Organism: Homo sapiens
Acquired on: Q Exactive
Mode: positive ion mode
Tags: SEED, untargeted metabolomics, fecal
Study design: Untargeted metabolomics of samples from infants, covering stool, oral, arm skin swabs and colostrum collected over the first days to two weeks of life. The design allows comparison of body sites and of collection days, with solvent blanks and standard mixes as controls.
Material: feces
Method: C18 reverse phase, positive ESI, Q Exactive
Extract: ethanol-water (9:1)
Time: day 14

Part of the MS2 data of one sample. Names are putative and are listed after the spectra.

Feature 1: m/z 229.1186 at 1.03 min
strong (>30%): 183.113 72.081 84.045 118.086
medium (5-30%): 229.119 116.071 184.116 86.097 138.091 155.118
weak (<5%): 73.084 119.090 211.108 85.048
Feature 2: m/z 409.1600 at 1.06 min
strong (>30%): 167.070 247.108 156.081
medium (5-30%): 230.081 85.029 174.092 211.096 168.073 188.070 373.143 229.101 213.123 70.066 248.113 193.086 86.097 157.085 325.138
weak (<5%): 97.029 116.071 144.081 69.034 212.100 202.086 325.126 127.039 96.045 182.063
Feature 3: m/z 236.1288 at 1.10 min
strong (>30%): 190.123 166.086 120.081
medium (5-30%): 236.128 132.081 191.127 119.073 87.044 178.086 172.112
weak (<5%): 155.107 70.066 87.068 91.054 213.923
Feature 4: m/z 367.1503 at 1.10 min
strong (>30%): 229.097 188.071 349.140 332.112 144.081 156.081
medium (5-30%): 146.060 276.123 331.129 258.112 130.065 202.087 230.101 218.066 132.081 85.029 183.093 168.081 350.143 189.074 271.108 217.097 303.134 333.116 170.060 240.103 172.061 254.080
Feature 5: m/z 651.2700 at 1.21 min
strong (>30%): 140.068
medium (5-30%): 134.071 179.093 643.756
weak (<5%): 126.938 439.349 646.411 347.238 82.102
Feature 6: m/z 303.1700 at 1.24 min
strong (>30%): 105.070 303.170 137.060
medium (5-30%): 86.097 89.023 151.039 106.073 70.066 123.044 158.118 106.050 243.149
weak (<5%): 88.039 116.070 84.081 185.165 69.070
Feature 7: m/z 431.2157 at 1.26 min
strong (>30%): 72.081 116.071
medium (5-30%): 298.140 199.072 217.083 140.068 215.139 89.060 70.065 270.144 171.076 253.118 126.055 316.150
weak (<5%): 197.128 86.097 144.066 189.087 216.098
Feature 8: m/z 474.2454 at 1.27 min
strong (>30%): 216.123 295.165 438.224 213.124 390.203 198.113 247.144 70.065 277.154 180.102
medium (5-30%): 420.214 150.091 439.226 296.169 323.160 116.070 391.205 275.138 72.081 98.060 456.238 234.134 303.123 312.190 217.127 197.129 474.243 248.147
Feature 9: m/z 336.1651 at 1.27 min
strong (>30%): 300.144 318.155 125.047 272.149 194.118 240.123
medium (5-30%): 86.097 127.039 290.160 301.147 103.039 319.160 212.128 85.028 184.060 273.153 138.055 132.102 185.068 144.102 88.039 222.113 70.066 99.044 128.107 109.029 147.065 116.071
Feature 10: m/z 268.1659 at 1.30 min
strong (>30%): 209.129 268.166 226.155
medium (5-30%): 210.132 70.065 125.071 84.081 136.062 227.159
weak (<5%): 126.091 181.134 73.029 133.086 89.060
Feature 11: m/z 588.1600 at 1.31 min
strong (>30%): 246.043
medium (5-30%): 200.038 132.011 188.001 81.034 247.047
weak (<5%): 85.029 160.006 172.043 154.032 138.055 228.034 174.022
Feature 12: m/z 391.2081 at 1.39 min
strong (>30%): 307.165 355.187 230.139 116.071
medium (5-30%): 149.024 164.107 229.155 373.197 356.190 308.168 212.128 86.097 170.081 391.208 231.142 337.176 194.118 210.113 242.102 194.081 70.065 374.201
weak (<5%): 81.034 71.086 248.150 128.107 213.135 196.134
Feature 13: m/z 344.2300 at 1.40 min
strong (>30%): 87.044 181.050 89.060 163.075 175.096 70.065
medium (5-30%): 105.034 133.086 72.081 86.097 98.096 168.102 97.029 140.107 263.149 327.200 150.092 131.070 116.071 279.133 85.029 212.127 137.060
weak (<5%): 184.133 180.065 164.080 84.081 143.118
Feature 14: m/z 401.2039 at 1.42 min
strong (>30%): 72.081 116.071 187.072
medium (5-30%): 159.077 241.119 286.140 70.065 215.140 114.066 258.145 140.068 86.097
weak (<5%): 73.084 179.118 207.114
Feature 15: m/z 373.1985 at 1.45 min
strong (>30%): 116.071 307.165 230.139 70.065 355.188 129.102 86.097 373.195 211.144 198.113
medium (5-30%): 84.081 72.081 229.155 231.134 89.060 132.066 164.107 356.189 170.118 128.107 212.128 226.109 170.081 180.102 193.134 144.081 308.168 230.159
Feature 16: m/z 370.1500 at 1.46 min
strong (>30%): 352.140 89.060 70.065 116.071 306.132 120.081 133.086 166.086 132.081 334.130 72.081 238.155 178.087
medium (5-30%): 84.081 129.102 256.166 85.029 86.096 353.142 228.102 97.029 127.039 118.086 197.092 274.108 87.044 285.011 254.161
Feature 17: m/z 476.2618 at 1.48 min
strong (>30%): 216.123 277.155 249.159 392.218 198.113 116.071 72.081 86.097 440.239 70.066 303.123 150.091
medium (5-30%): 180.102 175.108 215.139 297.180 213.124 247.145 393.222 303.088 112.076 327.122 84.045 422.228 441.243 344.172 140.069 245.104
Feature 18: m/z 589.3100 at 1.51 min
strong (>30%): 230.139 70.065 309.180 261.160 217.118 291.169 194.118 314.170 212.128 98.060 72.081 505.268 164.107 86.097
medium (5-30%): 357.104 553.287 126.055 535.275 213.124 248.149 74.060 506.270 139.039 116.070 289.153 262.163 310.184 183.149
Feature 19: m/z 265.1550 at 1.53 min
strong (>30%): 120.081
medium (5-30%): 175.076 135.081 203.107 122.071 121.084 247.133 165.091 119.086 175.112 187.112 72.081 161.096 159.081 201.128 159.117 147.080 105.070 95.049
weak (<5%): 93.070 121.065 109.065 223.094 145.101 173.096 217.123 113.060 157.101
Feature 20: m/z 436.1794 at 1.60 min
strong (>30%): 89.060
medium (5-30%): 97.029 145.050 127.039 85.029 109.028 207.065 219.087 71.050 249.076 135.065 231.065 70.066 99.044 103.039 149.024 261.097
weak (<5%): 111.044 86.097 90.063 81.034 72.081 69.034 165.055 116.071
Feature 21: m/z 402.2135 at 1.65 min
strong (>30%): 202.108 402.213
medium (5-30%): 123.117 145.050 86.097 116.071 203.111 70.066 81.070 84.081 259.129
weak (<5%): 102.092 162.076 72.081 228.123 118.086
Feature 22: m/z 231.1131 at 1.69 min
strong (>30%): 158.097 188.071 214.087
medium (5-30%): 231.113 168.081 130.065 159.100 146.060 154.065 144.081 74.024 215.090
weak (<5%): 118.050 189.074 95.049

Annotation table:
1 (229.1186): The ion is C10H17N2O4+. Estimated probability 1.00.
Annotated peaks: m/z 72.081 C4H10N+; m/z 84.045 C4H6NO+; m/z 86.097 C5H12N+; m/z 116.071 C5H10NO2+; m/z 118.086 C5H12NO2+; m/z 138.091 C8H12NO+ (C2H5NO3 lost); m/z 155.118 C8H15N2O+ (C2H2O3 lost); m/z 183.113 C9H15N2O2+ (CH2O2 lost); m/z 229.119 C10H17N2O4+ (precursor)
2 (409.1600): Likely formula C19H24N2O8 ([M+H]+, ion C19H25N2O8+).
Annotated peaks: m/z 69.034 C4H5O+; m/z 70.066 C4H8N+; m/z 85.029 C4H5O2+; m/z 86.097 C5H12N+; m/z 97.029 C5H5O2+; m/z 116.071 C5H10NO2+; m/z 127.039 C6H7O3+; m/z 144.081 C10H10N+; m/z 156.081 C11H10N+; m/z 167.070 C9H11O3+; m/z 174.092 C11H12NO+; m/z 188.070 C11H10NO2+; m/z 193.086 C11H13O3+; m/z 202.086 C12H12NO2+; m/z 211.096 C11H15O4+; m/z 213.123 C10H17N2O3+; m/z 229.101 C18H13+; m/z 230.081 C13H12NO3+; m/z 247.108 C13H15N2O3+; m/z 325.138 C15H21N2O6+ (C4H4O2 lost)
3 (236.1288): Level 3: related to the [M+H]+ ion of a known compound, O=C(O)C(Cc1ccccc1)NCC(O)C(O)CO, with -H2O2 (-34.0055 Da). Ion C13H18NO3+, neutral C13H17NO3. Treat the relationship as a lead only.
Annotated peaks: m/z 70.066 C4H8N+; m/z 87.044 C4H7O2+; m/z 120.081 C8H10N+; m/z 132.081 C9H10N+; m/z 166.086 C9H12NO2+ (C4H6O lost); m/z 172.112 C12H14N+ (CH2O2 + H2O lost); m/z 178.086 C10H12NO2+ (C3H6O lost); m/z 190.123 C12H16NO+ (CH2O2 lost); m/z 236.128 C13H18NO3+ (precursor)
4 (367.1503): Tentative: 1-beta-D-Glucopyranosyl-L-tryptophan (C17H22N2O7, [M+H]+), C1(O)C(O)C(CO)OC(n2cc(CC(N)C(=O)O)c3ccccc32)C1O, or a close isomer.
Annotated peaks: m/z 85.029 C4H5O2+; m/z 130.065 C9H8N+; m/z 132.081 C9H10N+; m/z 144.081 C10H10N+; m/z 146.060 C9H8NO+; m/z 156.081 C11H10N+; m/z 168.081 C12H10N+; m/z 170.060 C11H8NO+; m/z 172.061 C7H10NO4+; m/z 183.093 C12H11N2+; m/z 188.071 C11H10NO2+; m/z 202.087 C12H12NO2+; m/z 218.066 C8H12NO6+; m/z 229.097 C13H13N2O2+; m/z 240.103 C15H14NO2+; m/z 258.112 C15H16NO3+; m/z 276.123 C15H18NO4+ (C2H5NO3 lost); m/z 303.134 C16H19N2O4+ (CH2O2 + H2O lost); m/z 332.112 C17H18NO6+ (H2O + NH3 lost)
5 (651.2700): Unassigned.
6 (303.1700): The ion is C17H23N2O3+. Estimated probability 0.95.
Annotated peaks: m/z 70.066 C4H8N+; m/z 86.097 C5H12N+; m/z 89.023 C3H5O3+; m/z 105.070 C8H9+; m/z 106.050 C3H8NO3+; m/z 123.044 C7H7O2+; m/z 137.060 C8H9O2+; m/z 151.039 C8H7O3+; m/z 158.118 C8H16NO2+; m/z 243.149 C15H19N2O+ (C2H4O2 lost); m/z 303.170 C17H23N2O3+ (precursor)
7 (431.2157): Likely formula C18H30N4O8 ([M+H]+, ion C18H31N4O8+). Estimated probability 0.99.
Annotated peaks: m/z 70.065 C4H8N+; m/z 72.081 C4H10N+; m/z 89.060 C4H9O2+; m/z 116.071 C5H10NO2+; m/z 126.055 C6H8NO2+; m/z 171.076 C7H11N2O3+; m/z 199.072 C8H11N2O4+; m/z 215.139 C10H19N2O3+; m/z 217.083 C8H13N2O5+; m/z 253.118 C12H17N2O4+; m/z 270.144 C12H20N3O4+; m/z 298.140 C13H20N3O5+; m/z 316.150 C13H22N3O6+
8 (474.2454): Likely formula C21H35N3O9 ([M+H]+, ion C21H36N3O9+).
Ranked candidates for C21H35N3O9 [M+H]+: CC(C)C(NCC(=O)C(O)C(O)C(O)CO)C(=O)N1CCCC1C(=O)N1CCCC1C(=O)O (in silico), p=0.21; none of these, p=0.79
Annotated peaks: m/z 70.065 C4H8N+; m/z 72.081 C4H10N+; m/z 98.060 C5H8NO+; m/z 116.070 C5H10NO2+; m/z 150.091 C9H12NO+; m/z 180.102 C10H14NO2+; m/z 197.129 C10H17N2O2+; m/z 198.113 C10H16NO3+; m/z 213.124 C10H17N2O3+; m/z 216.123 C10H18NO4+; m/z 234.134 C10H20NO5+; m/z 247.144 C14H19N2O2+; m/z 277.154 C15H21N2O3+; m/z 295.165 C15H23N2O4+; m/z 323.160 C16H23N2O5+; m/z 390.203 C20H28N3O5+ (CH8O4 lost); m/z 420.214 C21H30N3O6+ (3 H2O lost); m/z 438.224 C21H32N3O7+ (2 H2O lost); m/z 474.243 C21H36N3O9+ (precursor)
9 (336.1651): Likely formula C14H25NO8 ([M+H]+, ion C14H26NO8+). Estimated probability 0.99.
Annotated peaks: m/z 70.066 C4H8N+; m/z 85.028 C4H5O2+; m/z 86.097 C5H12N+; m/z 88.039 C3H6NO2+; m/z 99.044 C5H7O2+; m/z 103.039 C4H7O3+; m/z 109.029 C6H5O2+; m/z 116.071 C5H10NO2+; m/z 125.047 C6H7NO2+•; m/z 127.039 C6H7O3+; m/z 128.107 C7H14NO+; m/z 132.102 C6H14NO2+; m/z 138.055 C7H8NO2+; m/z 144.102 C7H14NO2+; m/z 147.065 C6H11O4+; m/z 184.060 C8H10NO4+; m/z 194.118 C11H16NO2+; m/z 212.128 C11H18NO3+; m/z 222.113 C12H16NO3+; m/z 240.123 C12H18NO4+ (C2H8O4 lost); m/z 272.149 C13H22NO5+ (CH2O2 + H2O lost); m/z 290.160 C13H24NO6+ (CH2O2 lost); m/z 300.144 C14H22NO6+ (2 H2O lost); m/z 318.155 C14H24NO7+ (H2O lost)
10 (268.1659): Likely formula C13H21N3O3 ([M+H]+, ion C13H22N3O3+).
Ranked candidates for C13H21N3O3 [M+H]+: CC(=O)NCCCCC1NC(=O)C2CCCN2C1=O (in silico), p=0.21; none of these, p=0.79
Annotated peaks: m/z 70.065 C4H8N+; m/z 84.081 C5H10N+; m/z 125.071 C6H9N2O+; m/z 209.129 C11H17N2O2+ (C2H5NO lost); m/z 226.155 C11H20N3O2+ (C2H2O lost); m/z 268.166 C13H22N3O3+ (precursor)
11 (588.1600): No annotation.
12 (391.2081): Likely formula C17H30N2O8 ([M+H]+, ion C17H31N2O8+). Estimated probability 0.98.
Ranked candidates for C17H30N2O8 [M+H]+: CC(C)CC(NCC(=O)C(O)C(O)C(O)CO)C(=O)N1CCCC1C(=O)O (in silico), p=0.15; none of these, p=0.85
Annotated peaks: m/z 70.065 C4H8N+; m/z 71.086 C5H11+; m/z 81.034 C5H5O+; m/z 86.097 C5H12N+; m/z 116.071 C5H10NO2+; m/z 128.107 C7H14NO+; m/z 149.024 C8H5O3+; m/z 164.107 C10H14NO+; m/z 170.081 C8H12NO3+; m/z 194.081 C10H12NO3+; m/z 194.118 C11H16NO2+; m/z 210.113 C11H16NO3+; m/z 212.128 C11H18NO3+; m/z 229.155 C11H21N2O3+; m/z 230.139 C11H20NO4+; m/z 242.102 C11H16NO5+; m/z 248.150 C11H22NO5+; m/z 307.165 C16H23N2O4+ (CH8O4 lost); m/z 337.176 C17H25N2O5+ (3 H2O lost); m/z 355.187 C17H27N2O6+ (2 H2O lost); m/z 373.197 C17H29N2O7+ (H2O lost); m/z 391.208 C17H31N2O8+ (precursor)
13 (344.2300): The ion is C14H34NO8+.
Annotated peaks: m/z 85.029 C4H5O2+; m/z 87.044 C4H7O2+; m/z 89.060 C4H9O2+; m/z 97.029 C5H5O2+; m/z 105.034 C7H5O+; m/z 131.070 C6H11O3+; m/z 133.086 C6H13O3+; m/z 137.060 C8H9O2+; m/z 150.092 C9H12NO+; m/z 163.075 C10H11O2+; m/z 168.102 C9H14NO2+; m/z 175.096 C8H15O4+; m/z 184.133 C10H18NO2+; m/z 263.149 C12H23O6+ (C2H11NO2 lost); m/z 327.200 C14H31O8+ (NH3 lost)
14 (401.2039): Likely formula C17H28N4O7 ([M+H]+, ion C17H29N4O7+).
Annotated peaks: m/z 70.065 C4H8N+; m/z 72.081 C4H10N+; m/z 86.097 C5H12N+; m/z 114.066 C4H8N3O+; m/z 116.071 C5H10NO2+; m/z 159.077 C6H11N2O3+; m/z 187.072 C7H11N2O4+; m/z 215.140 C10H19N2O3+; m/z 241.119 C11H17N2O4+; m/z 258.145 C11H20N3O4+; m/z 286.140 C12H20N3O5+
15 (373.1985): Likely formula C17H28N2O7 ([M+H]+, ion C17H29N2O7+).
Annotated peaks: m/z 70.065 C4H8N+; m/z 72.081 C4H10N+; m/z 84.081 C5H10N+; m/z 86.097 C5H12N+; m/z 89.060 C4H9O2+; m/z 116.071 C5H10NO2+; m/z 128.107 C7H14NO+; m/z 129.102 C6H13N2O+; m/z 132.066 C5H10NO3+; m/z 144.081 C10H10N+; m/z 164.107 C10H14NO+; m/z 170.081 C8H12NO3+; m/z 170.118 C9H16NO2+; m/z 180.102 C10H14NO2+; m/z 193.134 C11H17N2O+; m/z 198.113 C10H16NO3+; m/z 211.144 C11H19N2O2+; m/z 212.128 C11H18NO3+; m/z 226.109 C11H16NO4+; m/z 229.155 C11H21N2O3+; m/z 230.139 C11H20NO4+; m/z 231.134 C10H19N2O4+; m/z 307.165 C16H23N2O4+ (CH6O3 lost); m/z 355.188 C17H27N2O6+ (H2O lost); m/z 373.195 C17H29N2O7+ (precursor)
16 (370.1500): Ion formula probably C17H24NO8+. Estimated probability 0.83.
Annotated peaks: m/z 70.065 C4H8N+; m/z 72.081 C4H10N+; m/z 84.081 C5H10N+; m/z 85.029 C4H5O2+; m/z 86.096 C5H12N+; m/z 87.044 C4H7O2+; m/z 89.060 C4H9O2+; m/z 97.029 C5H5O2+; m/z 116.071 C5H10NO2+; m/z 118.086 C5H12NO2+; m/z 120.081 C8H10N+; m/z 127.039 C6H7O3+; m/z 132.081 C9H10N+; m/z 133.086 C6H13O3+; m/z 166.086 C9H12NO2+; m/z 178.087 C10H12NO2+; m/z 228.102 C14H14NO2+; m/z 238.155 C14H22O3+•; m/z 274.108 C15H16NO4+ (C2H8O4 lost); m/z 306.132 C16H20NO5+ (CH2O2 + H2O lost); m/z 334.130 C17H20NO6+ (2 H2O lost); m/z 352.140 C17H22NO7+ (H2O lost)
17 (476.2618): Likely formula C21H37N3O9 ([M+H]+, ion C21H38N3O9+).
Annotated peaks: m/z 70.066 C4H8N+; m/z 72.081 C4H10N+; m/z 84.045 C4H6NO+; m/z 86.097 C5H12N+; m/z 112.076 C6H10NO+; m/z 116.071 C5H10NO2+; m/z 150.091 C9H12NO+; m/z 175.108 C7H15N2O3+; m/z 180.102 C10H14NO2+; m/z 198.113 C10H16NO3+; m/z 213.124 C10H17N2O3+; m/z 215.139 C10H19N2O3+; m/z 216.123 C10H18NO4+; m/z 247.145 C14H19N2O2+; m/z 249.159 C14H21N2O2+; m/z 297.180 C15H25N2O4+; m/z 344.172 C16H26NO7+; m/z 392.218 C20H30N3O5+ (CH8O4 lost); m/z 422.228 C21H32N3O6+ (3 H2O lost); m/z 440.239 C21H34N3O7+ (2 H2O lost)
18 (589.3100): Likely formula C26H44N4O11 ([M+H]+, ion C26H45N4O11+). Estimated probability 0.98.
Annotated peaks: m/z 70.065 C4H8N+; m/z 72.081 C4H10N+; m/z 74.060 C3H8NO+; m/z 86.097 C5H12N+; m/z 98.060 C5H8NO+; m/z 116.070 C5H10NO2+; m/z 126.055 C6H8NO2+; m/z 139.039 C7H7O3+; m/z 164.107 C10H14NO+; m/z 183.149 C10H19N2O+; m/z 194.118 C11H16NO2+; m/z 212.128 C11H18NO3+; m/z 213.124 C10H17N2O3+; m/z 217.118 C9H17N2O4+; m/z 230.139 C11H20NO4+; m/z 248.149 C11H22NO5+; m/z 261.160 C15H21N2O2+; m/z 289.153 C16H21N2O3+; m/z 291.169 C16H23N2O3+; m/z 309.180 C16H25N2O4+; m/z 314.170 C14H24N3O5+; m/z 357.104 C13H17N4O8+; m/z 535.275 C26H39N4O8+ (3 H2O lost); m/z 553.287 C26H41N4O9+ (2 H2O lost)
19 (265.1550): Likely formula C14H20N2O3 ([M+H]+, ion C14H21N2O3+). Class: Carboxylic acids and derivatives.
Annotated peaks: m/z 72.081 C4H10N+; m/z 93.070 C7H9+; m/z 95.049 C6H7O+; m/z 105.070 C8H9+; m/z 109.065 C7H9O+; m/z 119.086 C9H11+; m/z 120.081 C8H10N+; m/z 121.065 C8H9O+; m/z 135.081 C9H11O+; m/z 145.101 C11H13+; m/z 147.080 C10H11O+; m/z 159.081 C11H11O+; m/z 159.117 C12H15+; m/z 161.096 C11H13O+; m/z 165.091 C10H13O2+; m/z 173.096 C12H13O+ (C2H8N2O2 lost); m/z 175.076 C11H11O2+ (C3H10N2O lost); m/z 175.112 C12H15O+ (C2H6N2O2 lost); m/z 187.112 C13H15O+ (CH6N2O2 lost); m/z 203.107 C13H15O2+ (CH6N2O lost)
20 (436.1794): Likely formula C18H26O11 ([M+NH4]+, ion C18H30NO11+). Class: Organooxygen compounds.
Annotated peaks: m/z 71.050 C4H7O+; m/z 85.029 C4H5O2+; m/z 89.060 C4H9O2+; m/z 97.029 C5H5O2+; m/z 99.044 C5H7O2+; m/z 103.039 C4H7O3+; m/z 109.028 C6H5O2+; m/z 111.044 C6H7O2+; m/z 127.039 C6H7O3+; m/z 135.065 C5H11O4+; m/z 145.050 C6H9O4+; m/z 149.024 C8H5O3+; m/z 207.065 C11H11O4+; m/z 219.087 C9H15O6+; m/z 231.065 C13H11O4+; m/z 261.097 C11H17O7+
21 (402.2135): Likely formula C19H31NO8 ([M+H]+, ion C19H32NO8+). Estimated probability 0.96.
Ranked candidates for C19H31NO8 [M+H]+: CC1(C)CC(OC(=O)CCC(=O)O)CC(C)(C)N1CCOC(=O)CCC(=O)O (in silico), p=0.22; none of these, p=0.78
Annotated peaks: m/z 70.066 C4H8N+; m/z 72.081 C4H10N+; m/z 81.070 C6H9+; m/z 84.081 C5H10N+; m/z 86.097 C5H12N+; m/z 102.092 C5H12NO+; m/z 116.071 C5H10NO2+; m/z 123.117 C9H15+; m/z 145.050 C6H9O4+; m/z 162.076 C6H12NO4+; m/z 202.108 C9H16NO4+; m/z 402.213 C19H32NO8+ (precursor)
22 (231.1131): Level 2: Tetrahydroharman-3-carboxylic acid | C13H14N2O2 | [M+H]+ | CC1NC(C(=O)O)Cc2c1[nH]c1ccccc21 Isomers are not excluded.
Annotated peaks: m/z 74.024 C2H4NO2+; m/z 130.065 C9H8N+ indolylmethyl (quinolinium); m/z 144.081 C10H10N+ (C3H5NO2 lost); m/z 146.060 C9H8NO+ (C4H7NO lost); m/z 154.065 C11H8N+ (C2H7NO2 lost); m/z 158.097 C11H12N+ (C2H3NO2 lost); m/z 168.081 C12H10N+ (CH5NO2 lost); m/z 188.071 C11H10NO2+ (C2H5N lost); m/z 214.087 C13H12NO2+ (NH3 lost); m/z 231.113 C13H15N2O2+ (precursor)
